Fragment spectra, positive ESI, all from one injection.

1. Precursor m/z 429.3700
57.0704 12% <C4H9+>
71.0859 11% <C5H11+>
81.0701 4% <C6H9+>
85.1013 6% <C6H13+>
95.0856 6% <C7H11+>
109.1013 4%
149.0962 8% <C10H13O+>
163.1119 19% <C11H15O+>
164.0834 5%
165.0912 100% <C10H13O2+>
175.1119 5% <C12H15O+>
177.0911 10% <C11H13O2+>
191.1068 10% <C12H15O2+>
201.1274 3%
205.1225 11% <C13H17O2+>
219.1382 5% <C14H19O2+>
233.1539 3%
429.3729 24% <precursor>
Assignment: Ion formula C29H49O2+; adduct and structure open. Class: Prenol lipids. Estimated probability 0.99. tR 7.0 min.
Possible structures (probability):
0.12 Cc1c(C)c2c(c(C)c1O)C=CC(C)(CCCC(C)CCCC(C)CCCC(C)C)O2 as [M+H]+
0.09 Tocopherylquinone, CC1=C(C)C(=O)C(CCC(C)(O)CCCC(C)CCCC(C)CCCC(C)C)=C(C)C1=O as [M+H-H2O]+
0.04 Cc1c(C)c2c(c(C)c1O)CCC(C)(CCCC(C)CCCC(C)CCCC(C)(C)O)O2 as [M+H-H2O]+
0.03 13-hydroxy-alpha-tocopherol, Cc1c(C)c2c(c(C)c1O)CCC(C)(CCCC(C)CCCC(C)CCCC(C)CO)O2 as [M+H-H2O]+
0.72 something else

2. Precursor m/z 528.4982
55.0548 5% <C4H7+>
57.0704 5% <C4H9+>
60.0449 24% <C2H6NO+>
67.0547 11% <C5H7+>
69.0702 12% <C5H9+>
81.0701 17% <C6H9+>
83.0857 12% <C6H11+>
95.0856 16% <C7H11+>
97.1013 9% <C7H13+>
109.1013 11% <C8H13+>
123.1167 5% <C9H15+>
226.2535 12% <C15H32N+>
238.2531 42% <C16H32N+>
256.2635 46% <C16H34NO+>
272.2588 15% <C16H34NO2+>
492.4750 7% <C32H62NO2+ loss of 2 H2O>
510.4882 100% <C32H64NO3+ loss of H2O>
511.4901 7%
Assignment: C32H66NO4+; most likely C32H65NO4 as [M+H]+. No structure assigned. Class: Sphingolipids. Estimated probability 0.99. tR 7.0 min.

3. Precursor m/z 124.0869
54.0344 1% <C3H4N+ loss of C3H6N2>
56.0500 3% <C3H6N+ loss of C3H4N2>
81.0449 8% <C4H5N2+ loss of C2H5N>
81.0700 1%
82.0527 11%
83.0605 14% <C4H7N2+ loss of C2H3N>
84.0445 2%
95.0603 1%
96.0682 1%
97.0763 1% <C5H9N2+ loss of HCN>
107.0604 3% <C6H7N2+ loss of NH3>
124.0870 100% <precursor>
Assignment: Ion formula C6H10N3+; adduct and structure open. Estimated probability 1.00. tR 7.1 min.

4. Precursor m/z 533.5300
55.0548 31% <C4H7+>
57.0704 56% <C4H9+>
69.0703 80% <C5H9+>
71.0859 47% <C5H11+>
81.0701 38% <C6H9+>
83.0857 77% <C6H11+>
85.1013 28% <C6H13+>
95.0856 39% <C7H11+>
97.1012 100% <C7H13+>
107.0857 18% <C8H11+>
109.1012 26% <C8H13+>
111.1169 45% <C8H15+>
121.1012 29%
135.1167 29%
149.1326 24% <C11H17+>
163.1482 16% <C12H19+>
247.2420 27% <C18H31+>
265.2524 25% <C18H33O+>
Assignment: Tentative composition C36H69O2+. Estimated probability 0.79. tR 7.1 min.

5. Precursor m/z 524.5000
57.0704 3%
60.0449 5% <C2H6NO+>
67.0546 4%
69.0703 3%
81.0702 5% <C6H9+>
82.0653 3%
83.0857 4%
95.0856 6% <C7H11+>
97.1012 3%
109.1012 3%
252.2686 16% <C17H34N+>
264.2685 100% <C18H34N+>
265.2729 6%
270.2790 7% <C17H36NO+>
272.2583 4% <C16H34NO2+>
282.2790 10% <C18H36NO+>
506.4926 7% <C33H64NO2+ loss of H2O>
524.5024 28% <precursor>
Assignment: Level 3: Cer 18:1;O2/15:0 | C33H65NO3 | [M+H]+. tR 7.2 min.

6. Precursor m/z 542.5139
55.0548 5% <C4H7+>
57.0704 4% <C4H9+>
60.0449 24% <C2H6NO+>
67.0546 8% <C5H7+>
69.0702 10% <C5H9+>
70.0655 6% <C4H8N+>
81.0701 14% <C6H9+>
83.0857 12% <C6H11+>
95.0856 15% <C7H11+>
97.1012 9% <C7H13+>
109.1012 8% <C8H13+>
240.2687 9% <C16H34N+>
252.2686 44% <C17H34N+>
270.2789 44% <C17H36NO+>
272.2582 16% <C16H34NO2+>
506.4934 9% <C33H64NO2+ loss of 2 H2O>
524.5038 100% <C33H66NO3+ loss of H2O>
525.5071 12%
Assignment: Ion formula C33H68NO4+; adduct and structure open. Class: Sphingolipids. Estimated probability 0.98. tR 7.2 min.

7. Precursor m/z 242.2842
57.0704 39% <C4H9+ loss of C12H27N>
71.0859 27% <C5H11+ loss of C11H25N>
81.0696 1%
85.1014 16% <C6H13+ loss of C10H23N>
109.8428 1%
114.9563 3%
119.0344 1%
132.9666 1%
161.0830 1%
178.9598 4%
179.0937 1%
179.1612 1%
202.1090 4%
242.2845 100% <precursor>
Assignment: Ion formula C16H36N+; adduct and structure open. Estimated probability 1.00. tR 7.2 min.

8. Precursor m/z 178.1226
58.0656 17% <C3H8N+ loss of C8H8O>
59.0734 1%
88.0216 2%
91.0543 11% <C7H7+ loss of C4H9NO>
95.0604 2%
119.0492 43% <C8H7O+ loss of C3H9N>
137.0825 3%
178.1227 100% <precursor>
Assignment: Ion formula C11H16NO+; adduct and structure open. Class: Benzene and substituted derivatives. Estimated probability 1.00. tR 7.2 min.
Possible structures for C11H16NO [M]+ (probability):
0.18 (3-formylphenyl)methyl-trimethylazanium, C[N+](C)(C)Cc1cccc(C=O)c1
0.18 (2-formylphenyl)methyl-trimethylazanium, C[N+](C)(C)Cc1ccccc1C=O
0.16 trimethyl(phenacyl)azanium, C[N+](C)(C)CC(=O)c1ccccc1
0.04 (4-formylphenyl)methyl-trimethylazanium, C[N+](C)(C)Cc1ccc(C=O)cc1
0.44 something else

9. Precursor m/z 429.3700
57.0704 15% <C4H9+>
69.0703 5% <C5H9+>
71.0859 14% <C5H11+>
81.0701 8% <C6H9+>
85.0286 13% <C4H5O2+>
85.1015 6% <C6H13+>
95.0857 9% <C7H11+>
109.1012 8% <C8H13+>
149.0962 10% <C10H13O+>
163.1119 22% <C11H15O+>
165.0912 100% <C10H13O2+>
174.1278 8%
175.1123 5% <C12H15O+>
177.0910 11% <C11H13O2+>
191.1065 11% <C12H15O2+>
205.1225 12% <C13H17O2+>
219.1383 6% <C14H19O2+>
429.3736 38% <precursor>
Assignment: Ion formula C29H49O2+; adduct and structure open. Estimated probability 0.99. tR 7.2 min.
Possible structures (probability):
0.12 Cc1c(C)c2c(c(C)c1O)C=CC(C)(CCCC(C)CCCC(C)CCCC(C)C)O2 as [M+H]+
0.09 Tocopherylquinone, CC1=C(C)C(=O)C(CCC(C)(O)CCCC(C)CCCC(C)CCCC(C)C)=C(C)C1=O as [M+H-H2O]+
0.04 Cc1c(C)c2c(c(C)c1O)CCC(C)(CCCC(C)CCCC(C)CCCC(C)(C)O)O2 as [M+H-H2O]+
0.03 13-hydroxy-alpha-tocopherol, Cc1c(C)c2c(c(C)c1O)CCC(C)(CCCC(C)CCCC(C)CCCC(C)CO)O2 as [M+H-H2O]+
0.72 something else

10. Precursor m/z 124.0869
54.0344 2% <C3H4N+ loss of C3H6N2>
56.0500 3% <C3H6N+ loss of C3H4N2>
68.0499 1% <C4H6N+ loss of C2H4N2>
81.0450 12% <C4H5N2+ loss of C2H5N>
82.0528 11%
83.0605 13% <C4H7N2+ loss of C2H3N>
84.0447 1%
95.0604 1% <C5H7N2+ loss of CH3N>
96.0685 1%
97.0763 1% <C5H9N2+ loss of HCN>
107.0604 2% <C6H7N2+ loss of NH3>
124.0870 100% <precursor>
Assignment: Ion formula C6H10N3+; adduct and structure open. Estimated probability 1.00. tR 7.2 min.

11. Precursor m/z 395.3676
69.0703 36% <C5H9+>
81.0701 58% <C6H9+>
95.0856 70% <C7H11+>
97.1012 19% <C7H13+>
107.0856 36% <C8H11+>
109.1013 64% <C8H13+>
121.1012 37%
123.1169 35% <C9H15+>
133.1012 31%
135.1168 41%
145.1013 30% <C11H13+>
147.1169 33% <C11H15+>
149.1326 34% <C11H17+>
159.1171 33% <C12H15+>
161.1326 21% <C12H17+>
189.1640 20% <C14H21+>
191.1797 26% <C14H23+>
395.3667 100% <precursor>
Assignment: Ion formula C29H47+; adduct and structure open. Class: Steroids and steroid derivatives. Estimated probability 0.99. tR 7.2 min.

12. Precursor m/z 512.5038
57.0704 8% <C4H9+>
60.0449 32% <C2H6NO+>
67.0546 8% <C5H7+>
70.0655 10% <C4H8N+>
81.0701 17% <C6H9+>
83.0857 9% <C6H11+>
95.0856 19% <C7H11+>
109.1012 11% <C8H13+>
228.2324 13% <C14H30NO+>
238.2532 8% <C16H32N+>
242.2478 26% <C15H32NO+>
252.2686 24% <C17H34N+>
256.2632 19% <C16H34NO+>
266.2838 12% <C18H36N+>
270.2790 35% <C17H36NO+>
284.2944 17% <C18H38NO+>
494.4933 100% <C32H64NO2+ loss of H2O>
495.4975 11%
Assignment: C32H66NO3+; most likely C32H65NO3 as [M+H]+. No structure assigned. Class: Sphingolipids. Estimated probability 0.94. tR 7.3 min.

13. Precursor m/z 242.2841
57.0704 30% <C4H9+ loss of C12H27N>
71.0859 24% <C5H11+ loss of C11H25N>
81.0701 1%
85.1013 17% <C6H13+ loss of C10H23N>
93.0701 1%
95.0856 1%
109.1013 1%
121.1011 1%
133.1006 1%
135.1164 2%
147.1167 2%
149.1326 1%
161.0823 2%
161.1324 2%
178.9595 1%
202.1088 1%
220.1208 1%
242.2843 100% <precursor>
Assignment: Ion formula C16H36N+; adduct and structure open. Estimated probability 1.00. tR 7.3 min.

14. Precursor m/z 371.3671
67.0546 17% <C5H7+>
69.0702 22% <C5H9+>
81.0701 71% <C6H9+>
83.0857 30% <C6H11+>
95.0856 100% <C7H11+>
97.1012 26% <C7H13+>
107.0856 18% <C8H11+>
109.1013 77% <C8H13+>
111.1169 20% <C8H15+>
121.1012 35%
123.1169 42% <C9H15+>
135.1169 52%
137.1325 20% <C10H17+>
149.1326 55% <C11H17+>
151.1482 16% <C11H19+>
163.1482 32% <C12H19+>
177.1639 20% <C13H21+ loss of C14H26>
371.3679 39% <precursor>
Assignment: Ion formula C27H47+; adduct and structure open. Class: Steroids and steroid derivatives. Estimated probability 1.00. tR 7.3 min.

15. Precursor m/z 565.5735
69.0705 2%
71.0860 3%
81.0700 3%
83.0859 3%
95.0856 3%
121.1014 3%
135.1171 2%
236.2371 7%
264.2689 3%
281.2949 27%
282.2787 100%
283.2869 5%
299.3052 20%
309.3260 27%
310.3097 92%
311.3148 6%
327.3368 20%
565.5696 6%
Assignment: Unknown. tR 7.4 min.

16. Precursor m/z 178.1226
58.0656 17% <C3H8N+ loss of C8H8O>
59.0734 1%
81.0702 2% <C6H9+ loss of C5H7NO>
88.0216 2%
91.0543 11% <C7H7+ loss of C4H9NO>
93.0701 1%
95.0605 1%
95.0857 3% <C7H11+ loss of C4H5NO>
109.1011 1%
119.0492 46% <C8H7O+ loss of C3H9N>
120.0524 1%
121.1014 2%
123.1171 1%
136.0865 1%
137.0823 3%
178.1227 100% <precursor>
Assignment: Ion formula C11H16NO+; adduct and structure open. Estimated probability 1.00. tR 7.4 min.
Possible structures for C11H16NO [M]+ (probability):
0.18 (3-formylphenyl)methyl-trimethylazanium, C[N+](C)(C)Cc1cccc(C=O)c1
0.18 (2-formylphenyl)methyl-trimethylazanium, C[N+](C)(C)Cc1ccccc1C=O
0.16 trimethyl(phenacyl)azanium, C[N+](C)(C)CC(=O)c1ccccc1
0.04 (4-formylphenyl)methyl-trimethylazanium, C[N+](C)(C)Cc1ccc(C=O)cc1
0.44 something else

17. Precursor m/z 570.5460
57.0704 7% <C4H9+>
60.0449 29% <C2H6NO+>
67.0546 10% <C5H7+>
69.0702 13% <C5H9+>
81.0701 19% <C6H9+>
83.0857 15% <C6H11+>
95.0856 22% <C7H11+>
97.1013 15% <C7H13+>
109.1012 12% <C8H13+>
254.2843 8% <C17H36N+>
266.2840 39% <C18H36N+>
268.2631 12% <C17H34NO+>
284.2944 59% <C18H38NO+>
326.3048 8% <C20H40NO2+>
534.5244 25% <C35H68NO2+ loss of 2 H2O>
552.5351 100% <C35H70NO3+ loss of H2O>
553.5388 11%
570.5463 11% <precursor>
Assignment: C35H72NO4+; most likely C35H71NO4 as [M+H]+. No structure assigned. Class: Sphingolipids. Estimated probability 0.99. tR 7.4 min.

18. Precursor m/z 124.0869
54.0344 2% <C3H4N+ loss of C3H6N2>
56.0500 2% <C3H6N+ loss of C3H4N2>
68.0500 1% <C4H6N+ loss of C2H4N2>
81.0450 10% <C4H5N2+ loss of C2H5N>
81.0702 2%
82.0527 10%
83.0605 12% <C4H7N2+ loss of C2H3N>
84.0446 1%
95.0604 1% <C5H7N2+ loss of CH3N>
96.0685 1%
97.0761 1% <C5H9N2+ loss of HCN>
107.0604 2% <C6H7N2+ loss of NH3>
124.0870 100% <precursor>
Assignment: Ion formula C6H10N3+; adduct and structure open. Estimated probability 1.00. tR 7.4 min.

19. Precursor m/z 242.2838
57.0704 37% <C4H9+ loss of C12H27N>
69.0701 1%
71.0858 27% <C5H11+ loss of C11H25N>
85.1013 18% <C6H13+ loss of C10H23N>
123.0817 1%
161.0819 2%
178.9583 1%
202.1087 3%
220.1192 1%
225.1099 1%
242.2842 100% <precursor>
Assignment: Ion formula C16H36N+; adduct and structure open. Estimated probability 1.00. tR 7.5 min.

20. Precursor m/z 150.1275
58.0656 13% <C3H8N+ loss of C7H8>
67.0294 55%
68.0326 4%
68.0498 2%
91.0542 95% <C7H7+ loss of C3H9N>
92.0574 2%
93.0695 1%
106.0732 5%
107.0604 2%
108.0684 4%
109.0763 8%
110.0713 5%
110.0839 2%
111.0790 6%
122.0713 3%
124.0868 2%
133.0761 2%
150.1277 100% <precursor>
Assignment: Ion formula C10H16N+; adduct and structure open. Estimated probability 1.00. tR 7.5 min.

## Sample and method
Organism: Homo sapiens
Mass spectrometer: Q Exactive
Study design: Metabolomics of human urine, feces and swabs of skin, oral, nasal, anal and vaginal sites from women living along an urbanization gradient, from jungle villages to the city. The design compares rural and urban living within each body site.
Sample: extract: ethanol-water (9:1); clinical group: healthy; material: feces; method: C18 positive ESI, Q Exactive
Title: Amerindians UrbanizationGradient
Tags: feces, urine, skin, urban
MassIVE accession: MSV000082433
